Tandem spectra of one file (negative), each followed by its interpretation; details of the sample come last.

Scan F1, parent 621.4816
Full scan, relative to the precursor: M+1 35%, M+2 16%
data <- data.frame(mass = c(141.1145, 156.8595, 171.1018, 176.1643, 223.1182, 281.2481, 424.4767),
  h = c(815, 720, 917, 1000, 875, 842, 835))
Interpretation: No annotation. Retention time: 371 s. CE 35.

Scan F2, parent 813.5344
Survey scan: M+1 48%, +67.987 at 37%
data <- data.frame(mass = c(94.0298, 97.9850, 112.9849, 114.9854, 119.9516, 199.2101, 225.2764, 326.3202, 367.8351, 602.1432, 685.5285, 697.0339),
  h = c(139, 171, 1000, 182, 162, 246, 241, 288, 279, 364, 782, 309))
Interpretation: No annotation. Retention time: 326 s. CE 35.

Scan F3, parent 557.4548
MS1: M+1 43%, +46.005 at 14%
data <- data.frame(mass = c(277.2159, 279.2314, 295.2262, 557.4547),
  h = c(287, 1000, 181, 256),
  ion = c("C18H29O2-", "C18H31O2-", "C18H31O3-", "C36H61O4- precursor"))
Interpretation: Composition C36H61O4-; not identified further. Likely class: Fatty Acyls. Retention time: 344 s. CE 35.

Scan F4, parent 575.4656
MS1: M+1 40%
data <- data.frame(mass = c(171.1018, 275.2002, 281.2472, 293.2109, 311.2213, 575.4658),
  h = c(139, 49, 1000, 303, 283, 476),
  ion = c("C9H15O3-", NA, NA, NA, NA, "C34H64NaO5- precursor"))
Interpretation: Composition C34H64NaO5-; not identified further. Another ion of the same compound would help confirm this. Retention time: 307 s. CE 35.

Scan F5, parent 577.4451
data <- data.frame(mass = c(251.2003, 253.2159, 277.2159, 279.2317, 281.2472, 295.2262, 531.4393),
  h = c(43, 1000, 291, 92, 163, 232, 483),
  ion = c("C16H27O2-", "C16H29O2-", "C18H29O2-", "C18H31O2-", "C18H33O2-", "C18H31O3-", "C34H59O4- (loss of CH2O2)"))
Interpretation: Composition C35H61O6-; not identified further. Likely class: Fatty Acyls. Retention time: 332 s. CE 35.

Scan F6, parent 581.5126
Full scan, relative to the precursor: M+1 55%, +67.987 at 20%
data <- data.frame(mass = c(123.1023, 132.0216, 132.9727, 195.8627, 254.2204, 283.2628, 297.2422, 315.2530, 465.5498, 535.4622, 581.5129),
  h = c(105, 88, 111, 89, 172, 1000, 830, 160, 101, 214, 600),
  ion = c(NA, NA, NA, NA, NA, "C18H35O2-", "C18H33O3-", "C18H35O4-", NA, NA, "C36H69O5- precursor"))
Interpretation: Composition C36H69O5-; not identified further. Likely class: Fatty Acyls. Retention time: 373 s. CE 35.

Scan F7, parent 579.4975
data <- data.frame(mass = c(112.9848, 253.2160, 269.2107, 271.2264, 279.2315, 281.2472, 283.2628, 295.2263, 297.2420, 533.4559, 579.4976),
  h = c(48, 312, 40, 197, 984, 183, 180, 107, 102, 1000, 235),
  ion = c(NA, "C16H29O2-", "C16H29O3-", "C16H31O3-", "C18H31O2-", "C18H33O2-", "C18H35O2-", "C18H31O3-", "C18H33O3-", "C34H61O4- (loss of C2H6O)", "C36H67O5- precursor"))
Interpretation: Ion C36H67O5-, likely [M-H]- of C36H68O5; structure open. Likely class: Fatty Acyls. Retention time: 354 s. CE 35.
Ranked candidates for C36H68O5 [M-H]-: 12-[(Z,12R)-12-hydroxyoctadec-9-enoyl]oxyoctadecanoic acid, CCCCCCC(O)CC=CCCCCCCCC(=O)OC(CCCCCC)CCCCCCCCCCC(=O)O 0.10; [(Z,12R)-12-hydroxyoctadec-9-enoyl] 12-hydroxyoctadecanoate, CCCCCCC(O)CC=CCCCCCCCC(=O)OC(=O)CCCCCCCCCCC(O)CCCCCC 0.03; something else 0.87

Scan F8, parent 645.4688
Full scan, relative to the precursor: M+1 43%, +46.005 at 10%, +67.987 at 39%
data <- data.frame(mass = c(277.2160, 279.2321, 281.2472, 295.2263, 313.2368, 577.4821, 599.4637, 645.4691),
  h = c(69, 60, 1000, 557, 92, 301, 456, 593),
  ion = c(NA, NA, NA, NA, NA, NA, "C36H64NaO5- (loss of CH2O2)", "C37H66NaO7- precursor"))
Interpretation: Composition C37H66NaO7-; not identified further. Likely class: Fatty Acyls. Another ion of the same compound would help confirm this. Retention time: 275 s. CE 35.

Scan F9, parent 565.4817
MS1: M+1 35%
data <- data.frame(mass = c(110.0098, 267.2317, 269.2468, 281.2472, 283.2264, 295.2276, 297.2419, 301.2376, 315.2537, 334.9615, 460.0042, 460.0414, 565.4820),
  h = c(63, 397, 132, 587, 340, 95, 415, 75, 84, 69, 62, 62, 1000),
  ion = c(NA, "C17H31O2-", "C17H33O2-", "C18H33O2-", "C17H31O3-", "C18H31O3-", "C18H33O3-", "C17H33O4-", "C18H35O4-", NA, NA, NA, "C35H65O5- precursor"))
Interpretation: Composition C35H65O5-; not identified further. Likely class: Fatty Acyls. Retention time: 287 s. CE 35.

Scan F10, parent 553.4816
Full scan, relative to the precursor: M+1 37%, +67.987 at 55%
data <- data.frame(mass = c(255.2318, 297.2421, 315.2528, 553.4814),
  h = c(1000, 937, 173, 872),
  ion = c("C16H31O2-", "C18H33O3-", "C18H35O4-", "C34H65O5- precursor"))
Interpretation: Composition C34H65O5-; not identified further. Likely class: Fatty Acyls. Retention time: 317 s. CE 35.

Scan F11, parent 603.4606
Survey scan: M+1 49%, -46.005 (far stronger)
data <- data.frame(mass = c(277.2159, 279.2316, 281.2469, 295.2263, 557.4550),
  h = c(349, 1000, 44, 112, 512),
  ion = c("C18H29O2-", "C18H31O2-", "C18H33O2-", "C18H31O3-", "C36H61O4- (loss of CH2O2)"))
Interpretation: Composition C37H63O6-; not identified further. Likely class: Fatty Acyls. Retention time: 341 s. CE 35.

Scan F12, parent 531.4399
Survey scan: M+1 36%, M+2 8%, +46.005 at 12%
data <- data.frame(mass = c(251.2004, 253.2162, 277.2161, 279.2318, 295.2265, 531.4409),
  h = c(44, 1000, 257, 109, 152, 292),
  ion = c("C16H27O2-", "C16H29O2-", "C18H29O2-", "C18H31O2-", "C18H31O3-", "C34H59O4- precursor"))
Interpretation: Composition C34H59O4-; not identified further. Likely class: Fatty Acyls. Retention time: 330 s. CE 35.

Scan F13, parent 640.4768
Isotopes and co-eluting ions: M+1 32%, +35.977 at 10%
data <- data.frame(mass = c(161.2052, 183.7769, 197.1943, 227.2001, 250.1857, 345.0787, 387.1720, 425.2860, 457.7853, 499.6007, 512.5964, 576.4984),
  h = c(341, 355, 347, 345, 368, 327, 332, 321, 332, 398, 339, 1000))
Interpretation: Unknown. Retention time: 275 s. CE 35.

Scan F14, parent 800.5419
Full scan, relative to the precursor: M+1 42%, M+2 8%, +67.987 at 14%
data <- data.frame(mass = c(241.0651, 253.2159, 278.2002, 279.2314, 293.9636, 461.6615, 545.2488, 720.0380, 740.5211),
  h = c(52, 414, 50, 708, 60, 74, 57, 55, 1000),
  ion = c(NA, "C16H29O2-", NA, "C18H31O2-", "C7H5NO10P-", NA, "C26H42O10P-", NA, "C41H75NO8P- (loss of C2H4O2)"))
Interpretation: Lipid: PC 16:1_18:2 (C42H78NO8P, [M+HCOO]-). Retention time: 346 s. CE 35.

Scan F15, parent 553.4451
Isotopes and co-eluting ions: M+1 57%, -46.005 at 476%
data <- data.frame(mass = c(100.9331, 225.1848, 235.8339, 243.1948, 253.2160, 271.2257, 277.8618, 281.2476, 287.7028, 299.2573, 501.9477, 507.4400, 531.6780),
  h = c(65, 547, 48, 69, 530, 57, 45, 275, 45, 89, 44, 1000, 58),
  ion = c(NA, "C14H25O2-", NA, "C14H27O3-", "C16H29O2-", "C16H31O3-", NA, "C18H33O2-", NA, "C18H35O3-", NA, "C32H59O4- (loss of CH2O2)", NA))
Interpretation: Composition C33H61O6-; not identified further. Likely class: Fatty Acyls. Retention time: 342 s. CE 35.

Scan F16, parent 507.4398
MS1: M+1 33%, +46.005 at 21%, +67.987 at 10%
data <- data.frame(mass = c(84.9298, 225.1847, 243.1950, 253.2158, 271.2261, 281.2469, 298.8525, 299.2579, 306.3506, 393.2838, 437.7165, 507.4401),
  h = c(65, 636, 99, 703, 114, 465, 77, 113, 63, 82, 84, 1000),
  ion = c(NA, "C14H25O2-", "C14H27O3-", "C16H29O2-", "C16H31O3-", "C18H33O2-", NA, "C18H35O3-", NA, NA, NA, "C32H59O4- precursor"))
Interpretation: Composition C32H59O4-; not identified further. Likely class: Fatty Acyls. Retention time: 342 s. CE 35.

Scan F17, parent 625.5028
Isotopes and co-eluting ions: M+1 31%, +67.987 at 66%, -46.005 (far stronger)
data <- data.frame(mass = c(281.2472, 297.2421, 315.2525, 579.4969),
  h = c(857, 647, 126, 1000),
  ion = c("C18H33O2-", "C18H33O3-", "C18H35O4-", "C36H67O5- (loss of CH2O2)"))
Interpretation: Composition C37H69O7-; not identified further. Likely class: Fatty Acyls. Retention time: 323 s. CE 35.

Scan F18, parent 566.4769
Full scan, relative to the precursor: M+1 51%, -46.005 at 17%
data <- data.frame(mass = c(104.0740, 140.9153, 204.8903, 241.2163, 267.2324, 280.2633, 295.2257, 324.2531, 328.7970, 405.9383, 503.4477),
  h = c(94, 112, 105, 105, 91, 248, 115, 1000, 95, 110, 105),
  ion = c(NA, NA, NA, "C15H29O2-", "C17H31O2-", "C18H34NO-", "C18H31O3-", "C19H34NO3-", NA, NA, "C33H59O3- (loss of CH5NO2)"))
Interpretation: Composition C34H64NO5-; not identified further. Likely class: Carboxylic acids and derivatives. Retention time: 314 s. CE 35.

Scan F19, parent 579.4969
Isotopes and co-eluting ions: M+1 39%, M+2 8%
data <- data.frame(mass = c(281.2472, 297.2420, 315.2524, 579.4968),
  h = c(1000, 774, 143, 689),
  ion = c("C18H33O2-", "C18H33O3-", "C18H35O4-", "C36H67O5- precursor"))
Interpretation: Composition C36H67O5-; not identified further. Likely class: Fatty Acyls. Retention time: 322 s. CE 35.

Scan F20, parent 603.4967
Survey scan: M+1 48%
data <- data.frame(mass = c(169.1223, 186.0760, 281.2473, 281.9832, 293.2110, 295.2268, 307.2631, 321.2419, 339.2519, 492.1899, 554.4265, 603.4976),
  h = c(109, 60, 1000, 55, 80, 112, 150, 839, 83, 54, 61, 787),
  ion = c("C10H17O2-", NA, "C18H33O2-", NA, "C18H29O3-", "C18H31O3-", "C20H35O2-", "C20H33O3-", "C20H35O4-", NA, NA, "C38H67O5- precursor"))
Interpretation: Composition C38H67O5-; not identified further. Retention time: 299 s. CE 35.

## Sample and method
Source: Homo sapiens
MS platform: Obitrap ID-X Tribrid
Sample: decomposition stage: Skeletonised; method: HILIC, negative ESI, metabolomics; time: 872 days post-mortem; clinical group: deceased body donor; material: tibial bone
Study: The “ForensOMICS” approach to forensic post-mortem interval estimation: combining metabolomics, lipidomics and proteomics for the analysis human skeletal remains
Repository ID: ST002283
